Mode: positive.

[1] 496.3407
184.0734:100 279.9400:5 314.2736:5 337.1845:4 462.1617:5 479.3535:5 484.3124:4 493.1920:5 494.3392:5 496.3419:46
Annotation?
Level 3: LPC 16:0 | C24H50NO7P | [M+H]+. Observed at 5.9 min.
Fragment ions: 184.0734 = C5H15NO4P+; 496.3419 = C24H51NO7P+ (precursor)

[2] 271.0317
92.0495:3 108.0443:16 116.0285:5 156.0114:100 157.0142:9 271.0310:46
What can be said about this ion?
C9H10N4O2S2, seen as [M+H]+. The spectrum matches sulfamethizole, s1c(C)nnc1NS(=O)(=O)c1ccc(N)cc1 (MSI level 2). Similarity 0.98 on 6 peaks. Observed at 2.1 min.
Fragment ions: 92.0495 = C6H6N+ (*c1ccc(N)cc1); 108.0443 = C6H6NO+ loss of C3H5N3OS2; 156.0114 = C6H6NO2S+ (*S(=O)(=O)c1ccc(N)cc1); 271.0310 = C9H11N4O2S2+ (precursor)

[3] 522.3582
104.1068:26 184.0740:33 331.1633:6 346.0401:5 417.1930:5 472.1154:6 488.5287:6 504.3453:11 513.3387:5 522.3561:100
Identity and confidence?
Lipid: LPC 18:1 (C26H52NO7P, [M+H]+). Observed at 6.3 min.
Fragment ions: 104.1068 = C5H14NO+; 504.3453 = C26H51NO6P+ loss of H2O; 522.3561 = C26H53NO7P+ (precursor)

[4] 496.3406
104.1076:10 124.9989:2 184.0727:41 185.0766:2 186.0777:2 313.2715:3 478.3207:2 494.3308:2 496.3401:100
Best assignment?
Level 3: LPC 16:0 | C24H50NO7P | [M+H]+. Observed at 6.1 min.
Fragment ions: 104.1076 = C5H14NO+; 124.9989 = C2H6O4P+; 184.0727 = C5H15NO4P+; 496.3401 = C24H51NO7P+ (precursor)

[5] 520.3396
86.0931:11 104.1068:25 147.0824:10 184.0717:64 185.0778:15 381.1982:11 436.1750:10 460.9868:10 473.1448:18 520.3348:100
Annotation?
LPC 18:2, C26H50NO7P, [M+H]+; lysophosphatidylcholine by its class-specific fragments. Observed at 5.9 min.
Fragment ions: 104.1068 = C5H14NO+; 520.3348 = C26H51NO7P+ (precursor)

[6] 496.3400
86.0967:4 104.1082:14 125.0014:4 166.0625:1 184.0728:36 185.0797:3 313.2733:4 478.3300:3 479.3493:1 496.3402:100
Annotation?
Fragments are those of a lysophosphatidylcholine. Mass fits LPC 16:0, C24H50NO7P, as [M+H]+. Observed at 6.1 min.
Fragment ions: 86.0967 = C5H12N+; 184.0728 = C5H15NO4P+; 185.0797 = C9H13O4+; 313.2733 = C19H37O3+ loss of C5H14NO4P; 478.3300 = C24H49NO6P+ loss of H2O; 496.3402 = C24H51NO7P+ (precursor)

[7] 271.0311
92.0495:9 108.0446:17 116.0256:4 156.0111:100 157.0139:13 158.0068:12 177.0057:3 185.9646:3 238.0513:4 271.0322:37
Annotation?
[M+H]+ of sulfamethizole (C9H10N4O2S2); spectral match. c1(N)ccc(S(=O)(=O)Nc2nnc(C)s2)cc1. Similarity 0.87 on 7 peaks. Observed at 2.0 min.
Fragment ions: 92.0495 = C6H6N+ (*c1ccc(N)cc1); 108.0446 = C6H6NO+ loss of C3H5N3OS2; 156.0111 = C6H6NO2S+ (*S(=O)(=O)c1ccc(N)cc1); 271.0322 = C9H11N4O2S2+ (precursor)

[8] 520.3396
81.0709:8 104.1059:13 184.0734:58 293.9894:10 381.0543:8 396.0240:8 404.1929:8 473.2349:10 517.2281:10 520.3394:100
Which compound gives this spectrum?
Fragments are those of a lysophosphatidylcholine. Mass fits LPC 18:2, C26H50NO7P, as [M+H]+. Observed at 5.8 min.
Fragment ions: 104.1059 = C5H14NO+; 184.0734 = C5H15NO4P+; 520.3394 = C26H51NO7P+ (precursor)
